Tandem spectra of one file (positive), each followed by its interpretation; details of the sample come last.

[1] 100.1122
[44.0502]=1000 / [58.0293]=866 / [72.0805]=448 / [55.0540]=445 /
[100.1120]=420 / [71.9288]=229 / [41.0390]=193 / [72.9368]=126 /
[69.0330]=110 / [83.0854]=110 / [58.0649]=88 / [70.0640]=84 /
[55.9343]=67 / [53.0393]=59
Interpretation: Ion C6H14N+, likely [M+H]+ of C6H13N; structure open. Confidence 0.97.
Structure candidates for C6H13N [M+H]+, most likely first: CC1CCCCN1, p=13%; Cyclohexylamine, NC1CCCCC1, p=6%; 2,5-dimethylpyrrolidine, CC1CCC(C)N1, p=3%; not listed, p=78%

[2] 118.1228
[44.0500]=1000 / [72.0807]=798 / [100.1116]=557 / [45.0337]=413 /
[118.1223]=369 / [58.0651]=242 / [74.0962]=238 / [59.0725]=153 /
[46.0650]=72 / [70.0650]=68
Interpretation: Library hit: N,N-Diethylethanolamine; C6H15NO; [M+H]+; CCN(CC)CCO. Compound class: Organic nitrogen compounds / Organonitrogen compounds.

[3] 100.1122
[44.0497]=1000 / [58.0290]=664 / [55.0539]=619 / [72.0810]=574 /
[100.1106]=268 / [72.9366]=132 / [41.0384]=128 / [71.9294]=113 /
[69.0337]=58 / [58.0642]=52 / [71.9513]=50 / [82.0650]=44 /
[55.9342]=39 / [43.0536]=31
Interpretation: Ion C6H14N+, likely [M+H]+ of C6H13N; structure open. Confidence 0.97.
Structure candidates for C6H13N [M+H]+, most likely first: CC1CCCCN1, p=13%; Cyclohexylamine, NC1CCCCC1, p=6%; 2,5-dimethylpyrrolidine, CC1CCC(C)N1, p=3%; not listed, p=78%

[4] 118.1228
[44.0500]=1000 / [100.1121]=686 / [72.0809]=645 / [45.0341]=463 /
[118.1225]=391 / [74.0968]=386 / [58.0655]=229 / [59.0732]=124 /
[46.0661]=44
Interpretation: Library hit: N,N-Diethylethanolamine; C6H15NO; [M+H]+; CCN(CC)CCO. A positional isomer or stereoisomer could give the same spectrum. Belongs to Organic nitrogen compounds / Organonitrogen compounds.

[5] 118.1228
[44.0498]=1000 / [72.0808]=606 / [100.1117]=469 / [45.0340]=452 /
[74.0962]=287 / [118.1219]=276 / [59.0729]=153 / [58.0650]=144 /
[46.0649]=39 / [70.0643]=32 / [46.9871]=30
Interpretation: Putatively N,N-Diethylethanolamine (C6H15NO, [M+H]+): CCN(CC)CCO.

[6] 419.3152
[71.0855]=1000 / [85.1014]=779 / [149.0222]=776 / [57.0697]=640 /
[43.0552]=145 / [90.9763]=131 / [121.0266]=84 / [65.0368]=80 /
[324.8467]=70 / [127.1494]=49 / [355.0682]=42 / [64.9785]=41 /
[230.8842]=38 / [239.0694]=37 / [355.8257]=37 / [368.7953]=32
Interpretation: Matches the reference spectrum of Bis(3,5,5-trimethylhexyl) phthalate. Formula C26H42O4, ion [M+H]+, structure C(C(C)CCOC(=O)c1ccccc1C(=O)OCCC(C)CC(C)(C)C)C(C)(C)C. A positional isomer or stereoisomer could give the same spectrum.

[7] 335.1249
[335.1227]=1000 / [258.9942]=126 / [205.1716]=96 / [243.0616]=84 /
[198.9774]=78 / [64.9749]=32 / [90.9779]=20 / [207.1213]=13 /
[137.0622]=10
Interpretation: Not annotated.

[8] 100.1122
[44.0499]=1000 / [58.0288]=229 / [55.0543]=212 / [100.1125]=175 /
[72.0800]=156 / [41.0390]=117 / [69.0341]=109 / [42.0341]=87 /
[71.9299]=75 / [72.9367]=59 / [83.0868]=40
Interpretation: Ion C6H14N+, likely [M+H]+ of C6H13N; structure open. Confidence 0.97.
Structure candidates for C6H13N [M+H]+, most likely first: CC1CCCCN1, p=13%; Cyclohexylamine, NC1CCCCC1, p=6%; 2,5-dimethylpyrrolidine, CC1CCC(C)N1, p=3%; not listed, p=78%

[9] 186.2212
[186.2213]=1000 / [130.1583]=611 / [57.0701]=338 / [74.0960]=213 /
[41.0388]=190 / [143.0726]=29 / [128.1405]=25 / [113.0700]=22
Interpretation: Composition C12H28N+; not identified further. Likely class: Organonitrogen compounds. Confidence 1.00.

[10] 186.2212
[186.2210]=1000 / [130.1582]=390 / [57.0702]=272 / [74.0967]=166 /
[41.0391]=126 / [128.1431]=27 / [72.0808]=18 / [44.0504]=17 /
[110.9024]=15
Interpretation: Tributylamine, C12H27N, [M+H]+, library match (level 2). SMILES CCCCN(CCCC)CCCC.

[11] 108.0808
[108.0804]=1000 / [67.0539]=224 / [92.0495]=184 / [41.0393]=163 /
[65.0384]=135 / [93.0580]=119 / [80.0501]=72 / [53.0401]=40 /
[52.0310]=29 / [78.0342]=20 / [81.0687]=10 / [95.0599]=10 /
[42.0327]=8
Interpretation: C7H9N, seen as [M+H]+. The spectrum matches 2,6-Dimethylpyridine, Cc1cccc(C)n1 (MSI level 2). Class: Organoheterocyclic compounds / Pyridines and derivatives.

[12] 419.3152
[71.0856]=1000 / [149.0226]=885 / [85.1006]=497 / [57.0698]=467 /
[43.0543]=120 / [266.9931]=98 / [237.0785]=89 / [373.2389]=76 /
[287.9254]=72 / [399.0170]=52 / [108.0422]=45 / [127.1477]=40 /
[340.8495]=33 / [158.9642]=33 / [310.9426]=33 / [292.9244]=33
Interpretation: Putatively Bis(3,5,5-trimethylhexyl) phthalate (C26H42O4, [M+H]+): CC(CCOC(=O)c1ccccc1C(=O)OCCC(C)CC(C)(C)C)CC(C)(C)C Isomers are not excluded.

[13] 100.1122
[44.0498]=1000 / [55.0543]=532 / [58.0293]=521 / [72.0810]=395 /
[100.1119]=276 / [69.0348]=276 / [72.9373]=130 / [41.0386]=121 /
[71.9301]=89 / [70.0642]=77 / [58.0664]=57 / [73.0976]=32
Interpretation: Ion C6H14N+, likely [M+H]+ of C6H13N; structure open. Confidence 0.97.
Structure candidates for C6H13N [M+H]+, most likely first: CC1CCCCN1, p=13%; Cyclohexylamine, NC1CCCCC1, p=6%; 2,5-dimethylpyrrolidine, CC1CCC(C)N1, p=3%; not listed, p=78%

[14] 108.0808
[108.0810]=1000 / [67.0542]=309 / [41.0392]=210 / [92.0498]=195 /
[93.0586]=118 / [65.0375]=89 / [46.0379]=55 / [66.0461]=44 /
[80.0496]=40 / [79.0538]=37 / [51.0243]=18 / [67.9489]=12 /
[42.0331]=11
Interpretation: Putatively 2,6-Dimethylpyridine (C7H9N, [M+H]+): Cc1cccc(C)n1.

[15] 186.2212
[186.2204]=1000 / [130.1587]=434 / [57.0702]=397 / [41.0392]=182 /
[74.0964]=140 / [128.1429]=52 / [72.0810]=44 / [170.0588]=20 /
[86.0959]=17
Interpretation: Composition C12H28N+; not identified further. Likely class: Organonitrogen compounds. Confidence 1.00.

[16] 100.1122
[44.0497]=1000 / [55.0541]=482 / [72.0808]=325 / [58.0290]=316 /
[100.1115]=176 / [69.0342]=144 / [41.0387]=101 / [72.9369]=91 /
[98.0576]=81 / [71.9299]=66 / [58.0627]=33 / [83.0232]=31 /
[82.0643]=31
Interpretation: Ion C6H14N+, likely [M+H]+ of C6H13N; structure open. Confidence 0.97.
Structure candidates for C6H13N [M+H]+, most likely first: CC1CCCCN1, p=13%; Cyclohexylamine, NC1CCCCC1, p=6%; 2,5-dimethylpyrrolidine, CC1CCC(C)N1, p=3%; not listed, p=78%

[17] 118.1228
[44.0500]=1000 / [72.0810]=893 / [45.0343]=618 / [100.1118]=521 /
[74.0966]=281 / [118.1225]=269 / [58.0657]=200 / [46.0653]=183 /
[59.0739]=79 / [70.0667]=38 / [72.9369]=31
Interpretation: N,N-Diethylethanolamine, C6H15NO, [M+H]+, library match (level 2). SMILES CCN(CC)CCO.

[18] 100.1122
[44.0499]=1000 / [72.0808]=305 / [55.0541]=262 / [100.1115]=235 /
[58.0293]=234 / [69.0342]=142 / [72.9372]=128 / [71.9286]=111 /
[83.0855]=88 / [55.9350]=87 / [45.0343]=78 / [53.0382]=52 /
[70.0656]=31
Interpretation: Ion C6H14N+, likely [M+H]+ of C6H13N; structure open. Confidence 0.97.
Structure candidates for C6H13N [M+H]+, most likely first: CC1CCCCN1, p=13%; Cyclohexylamine, NC1CCCCC1, p=6%; 2,5-dimethylpyrrolidine, CC1CCC(C)N1, p=3%; not listed, p=78%

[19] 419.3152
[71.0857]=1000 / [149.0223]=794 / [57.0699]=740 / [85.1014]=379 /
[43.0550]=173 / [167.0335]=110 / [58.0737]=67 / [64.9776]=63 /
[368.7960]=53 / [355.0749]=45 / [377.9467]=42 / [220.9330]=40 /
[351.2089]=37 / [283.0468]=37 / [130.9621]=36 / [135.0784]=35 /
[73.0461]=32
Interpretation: Level 2: Bis(3,5,5-trimethylhexyl) phthalate | C26H42O4 | [M+H]+ | CC(CCOC(=O)c1ccccc1C(=O)OCCC(C)CC(C)(C)C)CC(C)(C)C Alternative with the same formula: Diisononyl phthalate (CC(C)CCCCCCOC(=O)c1ccccc1C(=O)OCCCCCCC(C)C).

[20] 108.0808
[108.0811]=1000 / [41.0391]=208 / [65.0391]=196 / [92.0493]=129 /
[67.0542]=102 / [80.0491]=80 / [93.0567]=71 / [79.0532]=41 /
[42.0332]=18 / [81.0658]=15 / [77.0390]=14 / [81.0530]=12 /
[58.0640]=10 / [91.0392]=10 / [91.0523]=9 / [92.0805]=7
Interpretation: [M+H]+ of 2,6-Dimethylpyridine (C7H9N); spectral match. Cc1cccc(C)n1. Compound class: Organoheterocyclic compounds / Pyridines and derivatives.

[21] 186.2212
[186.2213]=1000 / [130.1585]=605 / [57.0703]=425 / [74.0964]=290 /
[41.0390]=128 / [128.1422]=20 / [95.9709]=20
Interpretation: Tributylamine, C12H27N, [M+H]+, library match (level 2). SMILES CCCCN(CCCC)CCCC.

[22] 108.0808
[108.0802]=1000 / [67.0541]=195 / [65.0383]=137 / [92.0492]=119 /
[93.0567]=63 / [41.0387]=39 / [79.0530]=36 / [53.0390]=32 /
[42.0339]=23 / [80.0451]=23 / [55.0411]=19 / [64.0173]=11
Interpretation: 2,6-Dimethylpyridine, C7H9N, [M+H]+, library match (level 2). SMILES Cc1cccc(C)n1 The isomer 3,5-Dimethylpyridine (Cc1cncc(C)c1) fits about as well.

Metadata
Organism or sample type: Homo sapiens
Mass spectrometer: 6545 Q-TOF LC/MS
Data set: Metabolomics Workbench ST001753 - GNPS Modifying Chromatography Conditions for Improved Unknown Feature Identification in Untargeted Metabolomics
Keywords: GNPS
